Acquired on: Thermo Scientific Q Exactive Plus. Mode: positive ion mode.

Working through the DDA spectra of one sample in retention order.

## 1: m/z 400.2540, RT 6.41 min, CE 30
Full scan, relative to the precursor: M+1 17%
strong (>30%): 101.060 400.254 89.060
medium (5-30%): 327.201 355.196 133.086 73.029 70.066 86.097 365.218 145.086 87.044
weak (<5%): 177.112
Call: Ion formula C17H38NO9+; adduct and structure open. Confidence 0.99.
Assigned peaks: 73.029 C3H5O2+; 87.044 C4H7O2+; 89.060 C4H9O2+; 101.060 C5H9O2+; 145.086 C7H13O3+; 177.112 C8H17O4+; 327.201 C14H31O8+ (loss of C3H7NO); 355.196 C15H31O9+ (loss of C2H7N); 365.218 C17H33O8+ (loss of H2O + NH3); 400.254 precursor

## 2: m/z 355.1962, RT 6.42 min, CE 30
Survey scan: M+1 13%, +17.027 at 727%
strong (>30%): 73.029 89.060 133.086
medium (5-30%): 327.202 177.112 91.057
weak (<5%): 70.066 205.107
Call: Likely formula C15H30O9 ([M+H]+, ion C15H31O9+). Likely class: Carboxylic acids and derivatives. Confidence 0.97.
Ranked candidates for C15H30O9 [M+H]+: O=COCCOCCOCCOCCOCCOCCOCCO (in silico) (0.22); other (0.78)
Assigned peaks: 73.029 C3H5O2+; 89.060 C4H9O2+; 177.112 C8H17O4+; 205.107 C9H17O5+; 327.202 C14H31O8+ (loss of CO)

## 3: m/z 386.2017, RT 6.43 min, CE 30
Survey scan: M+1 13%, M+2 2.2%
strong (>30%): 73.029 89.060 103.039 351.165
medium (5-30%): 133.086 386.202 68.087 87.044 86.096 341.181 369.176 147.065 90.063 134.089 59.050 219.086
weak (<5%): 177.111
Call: Ion formula C15H32NO10+; adduct and structure open. Likely class: Carboxylic acids and derivatives. Confidence 0.98.
Assigned peaks: 59.050 C3H7O+; 73.029 C3H5O2+; 87.044 C4H7O2+; 89.060 C4H9O2+; 103.039 C4H7O3+; 147.065 C6H11O4+; 177.111 C8H17O4+; 341.181 C14H29O9+ (loss of CH3NO); 351.165 C15H27O9+ (loss of H2O + NH3); 369.176 C15H29O10+ (loss of NH3); 386.202 precursor

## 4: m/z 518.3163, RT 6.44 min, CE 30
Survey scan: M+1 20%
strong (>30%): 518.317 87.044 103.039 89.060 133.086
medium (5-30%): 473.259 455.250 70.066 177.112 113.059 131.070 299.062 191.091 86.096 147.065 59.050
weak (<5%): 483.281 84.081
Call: Ion formula C22H48NO12+; adduct and structure open. Likely class: Carboxylic acids and derivatives. Confidence 0.94.
Assigned peaks: 59.050 C3H7O+; 87.044 C4H7O2+; 89.060 C4H9O2+; 103.039 C4H7O3+; 113.059 C6H9O2+; 131.070 C6H11O3+; 147.065 C6H11O4+; 177.112 C8H17O4+; 191.091 C8H15O5+; 473.259 C20H41O12+ (loss of C2H7N); 483.281 C22H43O11+ (loss of H2O + NH3); 518.317 precursor

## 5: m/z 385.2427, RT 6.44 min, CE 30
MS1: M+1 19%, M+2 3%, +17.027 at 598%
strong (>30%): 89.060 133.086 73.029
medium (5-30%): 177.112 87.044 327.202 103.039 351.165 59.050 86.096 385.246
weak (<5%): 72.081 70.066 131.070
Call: Likely formula C17H36O9 ([M+H]+, ion C17H37O9+). Confidence 0.93.
Ranked candidates for C17H36O9 [M+H]+: COCCOCCOCCOCCOCCOCCOCCOCCO (0.15); CC(CO)OCCOCCOCCOCCOCCOCCOCCO (in silico) (0.08); CC(O)COCCOCCOCCOCCOCCOCCOCCO (0.05); OCCCOCCOCCOCCOCCOCCOCCOCCO (in silico) (0.03); other (0.69)
Assigned peaks: 59.050 C3H7O+; 73.029 C3H5O2+; 87.044 C4H7O2+; 89.060 C4H9O2+; 103.039 C4H7O3+; 131.070 C6H11O3+; 177.112 C8H17O4+; 327.202 C14H31O8+ (loss of C3H6O); 385.246 precursor

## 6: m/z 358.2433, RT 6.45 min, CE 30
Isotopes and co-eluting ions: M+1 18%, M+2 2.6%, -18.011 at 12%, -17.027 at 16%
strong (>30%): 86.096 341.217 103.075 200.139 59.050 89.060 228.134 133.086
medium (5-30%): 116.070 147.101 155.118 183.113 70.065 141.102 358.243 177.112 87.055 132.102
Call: Ion formula C15H36NO8+; adduct and structure open. Likely class: Organooxygen compounds. Confidence 1.00.
Assigned peaks: 59.050 C3H7O+; 89.060 C4H9O2+; 103.075 C5H11O2+; 147.101 C7H15O3+; 177.112 C8H17O4+; 341.217 C15H33O8+ (loss of NH3); 358.243 precursor

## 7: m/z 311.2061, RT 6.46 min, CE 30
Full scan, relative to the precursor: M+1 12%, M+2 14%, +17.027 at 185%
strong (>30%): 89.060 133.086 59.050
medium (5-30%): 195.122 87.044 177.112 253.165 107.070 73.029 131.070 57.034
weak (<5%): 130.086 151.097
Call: Likely formula C14H30O7 ([M+H]+, ion C14H31O7+). Likely class: Organooxygen compounds. Confidence 0.97.
Ranked candidates for C14H30O7 [M+H]+: CC(O)COC(C)COCCOCCOCCOCCO (in silico) (0.08); CC(CO)OCC(C)OCCOCCOCCOCCO (in silico) (0.07); CC(O)COCCOCCOCCOCCOCC(C)O (in silico) (0.03); other (0.82)
Assigned peaks: 57.034 C3H5O+; 59.050 C3H7O+; 73.029 C3H5O2+; 87.044 C4H7O2+; 89.060 C4H9O2+; 107.070 C4H11O3+; 131.070 C6H11O3+; 151.097 C6H15O4+; 177.112 C8H17O4+; 195.122 C8H19O5+; 253.165 C11H25O6+ (loss of C3H6O)

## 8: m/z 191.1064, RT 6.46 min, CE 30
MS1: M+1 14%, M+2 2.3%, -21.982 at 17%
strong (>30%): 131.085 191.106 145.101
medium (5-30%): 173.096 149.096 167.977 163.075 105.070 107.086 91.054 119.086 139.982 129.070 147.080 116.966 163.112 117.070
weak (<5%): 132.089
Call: Ion formula C12H15O2+; adduct and structure open. Confidence 1.00.
Assigned peaks: 91.054 C7H7+; 105.070 C8H9+ (loss of C4H6O2); 107.086 C8H11+ (loss of C4H4O2); 117.070 C9H9+ (loss of C3H6O2); 119.086 C9H11+ (loss of C3H4O2); 129.070 C10H9+ (loss of C2H6O2); 131.085 C10H11+ (loss of C2H4O2); 145.101 C11H13+ (loss of CH2O2); 147.080 C10H11O+ (loss of C2H4O); 149.096 C10H13O+ (loss of C2H2O); 163.075 C10H11O2+ (loss of C2H4); 163.112 C11H15O+ (loss of CO); 173.096 C12H13O+ (loss of H2O); 191.106 precursor

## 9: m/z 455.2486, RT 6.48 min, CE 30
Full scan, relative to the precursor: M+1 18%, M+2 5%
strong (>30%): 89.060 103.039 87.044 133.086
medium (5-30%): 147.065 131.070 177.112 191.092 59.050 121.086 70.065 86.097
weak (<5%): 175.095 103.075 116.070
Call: Ion formula C20H39O11+; adduct and structure open. Confidence 0.99.
Ranked candidates for C20H38O11 [M+H]+: O=C1COCCOCCOCCOCCOCCOCCOCCOCCOCCO1 (in silico) (0.13); COC(=O)CCOCCOCCOCCOCCOCCOCCOCCC(=O)OC (0.09); other (0.78)
Assigned peaks: 59.050 C3H7O+; 87.044 C4H7O2+; 89.060 C4H9O2+; 103.039 C4H7O3+; 103.075 C5H11O2+; 121.086 C5H13O3+; 131.070 C6H11O3+; 147.065 C6H11O4+; 177.112 C8H17O4+; 191.092 C8H15O5+

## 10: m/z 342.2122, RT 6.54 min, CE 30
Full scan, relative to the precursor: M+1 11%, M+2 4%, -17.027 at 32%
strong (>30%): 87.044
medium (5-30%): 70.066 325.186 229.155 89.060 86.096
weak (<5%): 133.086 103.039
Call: Ion formula C14H32NO8+; adduct and structure open. Confidence 1.00.
Assigned peaks: 87.044 C4H7O2+; 89.060 C4H9O2+; 103.039 C4H7O3+; 325.186 C14H29O8+ (loss of NH3)

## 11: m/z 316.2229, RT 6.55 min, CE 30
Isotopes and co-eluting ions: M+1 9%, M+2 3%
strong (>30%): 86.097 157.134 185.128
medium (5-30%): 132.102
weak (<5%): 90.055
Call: Likely formula C15H29N3O4 ([M+H]+, ion C15H30N3O4+). Confidence 0.98.
Ranked candidates for C15H29N3O4 [M+H]+: Ala-Ile-Ile, CCC(C)C(NC(=O)C(NC(=O)C(C)N)C(C)CC)C(=O)O (0.08); Ala-Ile-Leu, CCC(C)C(NC(=O)C(C)N)C(=O)NC(CC(C)C)C(=O)O (0.06); Ala-Leu-Ile, CCC(C)C(NC(=O)C(CC(C)C)NC(=O)C(C)N)C(=O)O (0.05); Ala-Leu-Leu, CC(C)CC(NC(=O)C(CC(C)C)NC(=O)C(C)N)C(=O)O (0.03); other (0.78)
Assigned peaks: 86.097 C5H12N+; 90.055 C3H8NO2+; 132.102 C6H14NO2+; 157.134 C8H17N2O+; 185.128 C9H17N2O2+

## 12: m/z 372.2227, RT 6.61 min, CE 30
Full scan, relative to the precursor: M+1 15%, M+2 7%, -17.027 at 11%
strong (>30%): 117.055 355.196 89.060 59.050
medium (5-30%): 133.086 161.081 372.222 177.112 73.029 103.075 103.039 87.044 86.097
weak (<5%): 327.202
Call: Ion formula C15H34NO9+; adduct and structure open. Likely class: Carboxylic acids and derivatives. Confidence 1.00.
Assigned peaks: 59.050 C3H7O+; 73.029 C3H5O2+; 87.044 C4H7O2+; 89.060 C4H9O2+; 103.039 C4H7O3+; 103.075 C5H11O2+; 117.055 C5H9O3+; 161.081 C7H13O4+; 177.112 C8H17O4+; 327.202 C14H31O8+ (loss of CH3NO); 355.196 C15H31O9+ (loss of NH3); 372.222 precursor

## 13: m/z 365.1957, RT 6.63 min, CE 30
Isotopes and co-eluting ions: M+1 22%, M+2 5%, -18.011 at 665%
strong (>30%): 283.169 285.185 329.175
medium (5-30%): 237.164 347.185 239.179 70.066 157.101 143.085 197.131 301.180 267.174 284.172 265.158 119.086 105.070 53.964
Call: The ion is best explained as C20H29O6+.
Assigned peaks: 105.070 C8H9+; 119.086 C9H11+; 143.085 C11H11+; 157.101 C12H13+; 237.164 C18H21+; 239.179 C18H23+; 265.158 C19H21O+; 267.174 C19H23O+ (loss of CH6O5); 283.169 C19H23O2+ (loss of CH6O4); 285.185 C19H25O2+ (loss of CH4O4); 301.180 C19H25O3+ (loss of CH2O2 + H2O); 329.175 C20H25O4+ (loss of 2 H2O); 347.185 C20H27O5+ (loss of H2O)

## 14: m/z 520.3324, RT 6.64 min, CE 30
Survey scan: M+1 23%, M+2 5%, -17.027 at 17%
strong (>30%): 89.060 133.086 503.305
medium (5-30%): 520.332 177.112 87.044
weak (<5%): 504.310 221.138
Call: C22H46O12, [M+NH4]+: undecaethylene glycol or an isomer (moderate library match). O(CCOCCO)CCOCCOCCOCCOCCOCCOCCOCCOCCO.
Assigned peaks: 87.044 C4H7O2+; 89.060 C4H9O2+; 177.112 C8H17O4+; 221.138 C10H21O5+; 503.305 C22H47O12+ (loss of NH3); 520.332 precursor

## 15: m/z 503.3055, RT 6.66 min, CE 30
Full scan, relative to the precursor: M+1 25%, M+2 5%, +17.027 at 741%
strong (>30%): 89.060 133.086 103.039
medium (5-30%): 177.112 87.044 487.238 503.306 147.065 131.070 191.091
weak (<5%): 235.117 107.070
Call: Tentative: undecaethylene glycol (C22H46O12, [M+H]+), OCCOCCOCCOCCOCCOCCOCCOCCOCCOCCOCCO, or a close isomer. Compound class: Organic oxygen compounds / Organooxygen compounds. Possibly an in-source product of 14.
Assigned peaks: 87.044 C4H7O2+; 89.060 C4H9O2+; 107.070 C4H11O3+; 131.070 C6H11O3+; 177.112 C8H17O4+; 503.306 precursor

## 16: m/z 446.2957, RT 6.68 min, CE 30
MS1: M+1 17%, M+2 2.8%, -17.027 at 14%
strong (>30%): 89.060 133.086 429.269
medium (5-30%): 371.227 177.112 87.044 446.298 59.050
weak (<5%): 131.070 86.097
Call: Likely formula C19H40O10 ([M+NH4]+, ion C19H44NO10+). Likely class: Organooxygen compounds. Confidence 0.97.
Ranked candidates for C19H40O10 [M+NH4]+: CC(O)COCCOCCOCCOCCOCCOCCOCCOCCO (0.27); CC(CO)OCCOCCOCCOCCOCCOCCOCCOCCO (in silico) (0.09); nonaethylene glycol monomethyl ether, COCCOCCOCCOCCOCCOCCOCCOCCOCCO (0.07); OCCCOCCOCCOCCOCCOCCOCCOCCOCCO (in silico) (0.04); other (0.53)
Assigned peaks: 59.050 C3H7O+; 87.044 C4H7O2+; 89.060 C4H9O2+; 131.070 C6H11O3+; 177.112 C8H17O4+; 371.227 C16H35O9+ (loss of C3H9NO); 429.269 C19H41O10+ (loss of NH3); 446.298 precursor

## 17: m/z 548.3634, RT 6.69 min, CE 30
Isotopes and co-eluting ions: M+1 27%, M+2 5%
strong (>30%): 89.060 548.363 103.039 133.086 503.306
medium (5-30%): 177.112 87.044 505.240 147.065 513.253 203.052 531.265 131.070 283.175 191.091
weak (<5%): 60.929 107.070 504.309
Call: Likely formula C24H50O12 ([M+NH4]+, ion C24H54NO12+). Likely class: Organooxygen compounds. Confidence 0.92.
Assigned peaks: 87.044 C4H7O2+; 89.060 C4H9O2+; 103.039 C4H7O3+; 107.070 C4H11O3+; 131.070 C6H11O3+; 147.065 C6H11O4+; 177.112 C8H17O4+; 191.091 C8H15O5+; 283.175 C12H27O7+; 503.306 C22H47O12+ (loss of C2H7N); 548.363 precursor

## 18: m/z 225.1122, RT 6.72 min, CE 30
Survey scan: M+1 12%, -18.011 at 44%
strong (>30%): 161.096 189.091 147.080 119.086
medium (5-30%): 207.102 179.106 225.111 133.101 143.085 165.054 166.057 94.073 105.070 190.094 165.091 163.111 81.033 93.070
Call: Ion formula C12H17O4+; adduct and structure open. Confidence 1.00.
Assigned peaks: 81.033 C5H5O+; 93.070 C7H9+; 105.070 C8H9+; 119.086 C9H11+; 143.085 C11H11+ (loss of CH6O4); 147.080 C10H11O+ (loss of C2H6O3); 161.096 C11H13O+ (loss of CH2O2 + H2O); 163.111 C11H15O+ (loss of CH2O3); 165.054 C9H9O3+ (loss of C3H8O); 165.091 C10H13O2+ (loss of C2H4O2); 179.106 C11H15O2+ (loss of CH2O2); 189.091 C12H13O2+ (loss of 2 H2O); 207.102 C12H15O3+ (loss of H2O); 225.111 precursor

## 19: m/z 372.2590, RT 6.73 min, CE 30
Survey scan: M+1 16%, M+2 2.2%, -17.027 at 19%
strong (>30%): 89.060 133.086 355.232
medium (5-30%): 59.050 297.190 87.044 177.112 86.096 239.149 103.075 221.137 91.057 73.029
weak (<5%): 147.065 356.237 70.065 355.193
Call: Likely formula C16H34O8 ([M+NH4]+, ion C16H38NO8+). Likely class: Organooxygen compounds. Confidence 0.96.
Ranked candidates for C16H34O8 [M+NH4]+: COCCOCCOCCOCCOCCOCCOCCOC (0.08); CC(O)COC(C)COCCOCCOCCOCCOCCO (in silico) (0.06); OCCCOCCOCCOCCOCCOCCOCCCO (0.04); other (0.82)
Assigned peaks: 59.050 C3H7O+; 73.029 C3H5O2+; 87.044 C4H7O2+; 89.060 C4H9O2+; 103.075 C5H11O2+; 147.065 C6H11O4+; 177.112 C8H17O4+; 239.149 C10H23O6+; 297.190 C13H29O7+ (loss of C3H9NO); 355.232 C16H35O8+ (loss of NH3)

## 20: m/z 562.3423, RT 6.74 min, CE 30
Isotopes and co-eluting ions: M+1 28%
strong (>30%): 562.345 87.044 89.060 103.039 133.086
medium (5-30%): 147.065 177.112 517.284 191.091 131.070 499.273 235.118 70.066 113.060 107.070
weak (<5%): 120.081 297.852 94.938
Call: Likely formula C24H48O13 ([M+NH4]+, ion C24H52NO13+). Likely class: Carboxylic acids and derivatives. Confidence 0.97.
Ranked candidates for C24H48O13 [M+NH4]+: CCOC(=O)COCCOCCOCCOCCOCCOCCOCCOCCOCCOCCO (in silico) (0.19); COC(=O)CCOCCOCCOCCOCCOCCOCCOCCOCCOCCOCCO (0.03); other (0.78)
Assigned peaks: 87.044 C4H7O2+; 89.060 C4H9O2+; 103.039 C4H7O3+; 107.070 C4H11O3+; 113.060 C6H9O2+; 131.070 C6H11O3+; 147.065 C6H11O4+; 177.112 C8H17O4+; 191.091 C8H15O5+; 499.273 C22H43O12+ (loss of C2H9NO); 517.284 C22H45O13+ (loss of C2H7N); 562.345 precursor

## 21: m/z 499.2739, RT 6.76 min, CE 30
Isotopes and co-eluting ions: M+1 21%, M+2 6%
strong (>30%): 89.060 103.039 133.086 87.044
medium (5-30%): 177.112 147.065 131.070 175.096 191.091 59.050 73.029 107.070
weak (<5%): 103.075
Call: Ion formula C22H43O12+; adduct and structure open. Confidence 0.98.
Assigned peaks: 59.050 C3H7O+; 73.029 C3H5O2+; 87.044 C4H7O2+; 89.060 C4H9O2+; 103.039 C4H7O3+; 103.075 C5H11O2+; 107.070 C4H11O3+; 131.070 C6H11O3+; 147.065 C6H11O4+; 175.096 C8H15O4+; 177.112 C8H17O4+; 191.091 C8H15O5+

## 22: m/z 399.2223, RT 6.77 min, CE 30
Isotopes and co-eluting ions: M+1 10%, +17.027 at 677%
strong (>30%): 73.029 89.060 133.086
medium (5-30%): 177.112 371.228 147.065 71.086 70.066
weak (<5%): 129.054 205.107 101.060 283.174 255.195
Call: Likely formula C17H34O10 ([M+H]+, ion C17H35O10+). Confidence 0.91.
Ranked candidates for C17H34O10 [M+H]+: O=COCCOCCOCCOCCOCCOCCOCCOCCO (in silico) (0.17); O=C(O)CCOCCOCCOCCOCCOCCOCCOCCO (0.15); other (0.68)
Assigned peaks: 71.086 C5H11+; 73.029 C3H5O2+; 89.060 C4H9O2+; 101.060 C5H9O2+; 129.054 C6H9O3+; 147.065 C6H11O4+; 177.112 C8H17O4+; 205.107 C9H17O5+; 255.195 C15H27O3+; 371.228 C16H35O9+ (loss of CO)

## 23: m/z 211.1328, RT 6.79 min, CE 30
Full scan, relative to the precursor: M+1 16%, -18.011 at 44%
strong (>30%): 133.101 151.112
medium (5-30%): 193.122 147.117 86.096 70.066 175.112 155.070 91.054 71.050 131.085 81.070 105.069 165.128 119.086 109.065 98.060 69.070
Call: [M+H]+ of Jasmonic acid (C12H18O3); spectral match. C(C=CCC)C1C(=O)CCC1CC(=O)O Regioisomers cannot be ruled out by MS2.
Assigned peaks: 81.070 C6H9+; 91.054 C7H7+; 105.069 C8H9+; 109.065 C7H9O+; 119.086 C9H11+ (loss of C3H8O3); 131.085 C10H11+ (loss of C2H8O3); 147.117 C11H15+ (loss of CH2O2 + H2O); 151.112 C10H15O+ (loss of C2H4O2); 155.070 C8H11O3+ (loss of C4H8); 165.128 C11H17O+ (loss of CH2O2); 175.112 C12H15O+ (loss of 2 H2O); 193.122 C12H17O2+ (loss of H2O)

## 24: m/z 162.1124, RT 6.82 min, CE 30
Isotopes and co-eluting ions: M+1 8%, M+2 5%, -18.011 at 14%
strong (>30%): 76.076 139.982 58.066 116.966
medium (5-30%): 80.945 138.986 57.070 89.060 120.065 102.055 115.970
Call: Ion formula C7H16NO3+; adduct and structure open. Confidence 0.95.
Assigned peaks: 57.070 C4H9+; 58.066 C3H8N+; 76.076 C3H10NO+ (loss of C4H6O2); 89.060 C4H9O2+ (loss of C3H7NO); 102.055 C4H8NO2+ (loss of C3H8O); 120.065 C4H10NO3+ (loss of C3H6)

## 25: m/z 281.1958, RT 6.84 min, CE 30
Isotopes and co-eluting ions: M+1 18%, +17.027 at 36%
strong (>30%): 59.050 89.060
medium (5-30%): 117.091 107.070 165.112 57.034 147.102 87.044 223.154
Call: Likely formula C13H28O6 ([M+H]+, ion C13H29O6+). Confidence 0.99.
Ranked candidates for C13H28O6 [M+H]+: COCC(O)COC(C)COC(C)COC(C)CO (0.35); other (0.65)
Assigned peaks: 57.034 C3H5O+; 59.050 C3H7O+; 87.044 C4H7O2+; 89.060 C4H9O2+; 107.070 C4H11O3+; 117.091 C6H13O2+; 147.102 C7H15O3+; 165.112 C7H17O4+; 223.154 C10H23O5+ (loss of C3H6O)

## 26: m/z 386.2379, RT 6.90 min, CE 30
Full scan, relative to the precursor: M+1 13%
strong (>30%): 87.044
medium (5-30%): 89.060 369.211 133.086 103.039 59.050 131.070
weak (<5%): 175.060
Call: Likely formula C16H32O9 ([M+NH4]+, ion C16H36NO9+). Confidence 0.98.
Ranked candidates for C16H32O9 [M+NH4]+: CC(=O)OCCOCCOCCOCCOCCOCCOCCO (in silico) (0.07); COC(=O)CCOCCOCCOCCOCCOCCOCCO (0.03); other (0.90)
Assigned peaks: 59.050 C3H7O+; 87.044 C4H7O2+; 89.060 C4H9O2+; 103.039 C4H7O3+; 131.070 C6H11O3+; 175.060 C7H11O5+; 369.211 C16H33O9+ (loss of NH3)

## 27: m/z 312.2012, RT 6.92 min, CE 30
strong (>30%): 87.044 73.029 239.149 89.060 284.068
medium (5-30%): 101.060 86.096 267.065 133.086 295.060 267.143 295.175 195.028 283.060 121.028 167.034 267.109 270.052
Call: Ion formula C13H30NO7+; adduct and structure open. Confidence 1.00.
Assigned peaks: 73.029 C3H5O2+; 87.044 C4H7O2+; 89.060 C4H9O2+; 101.060 C5H9O2+; 121.028 C7H5O2+; 239.149 C10H23O6+ (loss of C3H7NO); 267.143 C11H23O7+ (loss of C2H7N); 295.175 C13H27O7+ (loss of NH3)

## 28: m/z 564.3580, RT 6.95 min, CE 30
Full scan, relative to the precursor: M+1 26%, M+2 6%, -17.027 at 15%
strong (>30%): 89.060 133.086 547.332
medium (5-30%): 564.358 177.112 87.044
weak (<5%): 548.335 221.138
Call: [M+NH4]+ of dodecaethylene glycol (C24H50O13); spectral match. OCCOCCOCCOCCOCCOCCOCCOCCOCCOCCOCCOCCO.
Assigned peaks: 87.044 C4H7O2+; 89.060 C4H9O2+; 177.112 C8H17O4+; 221.138 C10H21O5+; 547.332 C24H51O13+ (loss of NH3); 564.358 precursor

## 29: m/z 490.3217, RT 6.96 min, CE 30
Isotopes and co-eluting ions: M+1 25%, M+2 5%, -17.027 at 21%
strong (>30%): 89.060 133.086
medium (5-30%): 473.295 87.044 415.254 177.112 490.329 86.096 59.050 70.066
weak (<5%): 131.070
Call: Likely formula C21H44O11 ([M+NH4]+, ion C21H48NO11+). Likely class: Organooxygen compounds. Confidence 0.94.
Ranked candidates for C21H44O11 [M+NH4]+: COCCOCCOCCOCCOCCOCCOCCOCCOCCOCCO (0.30); OCCOCCOCCOCCOCCCOCCOCCOCCOCCOCCO (in silico) (0.03); CC(O)COCCOCCOCCOCCOCCOCCOCCOCCOCCO (0.03); other (0.64)
Assigned peaks: 59.050 C3H7O+; 87.044 C4H7O2+; 89.060 C4H9O2+; 131.070 C6H11O3+; 177.112 C8H17O4+; 415.254 C18H39O10+ (loss of C3H9NO); 473.295 C21H45O11+ (loss of NH3)
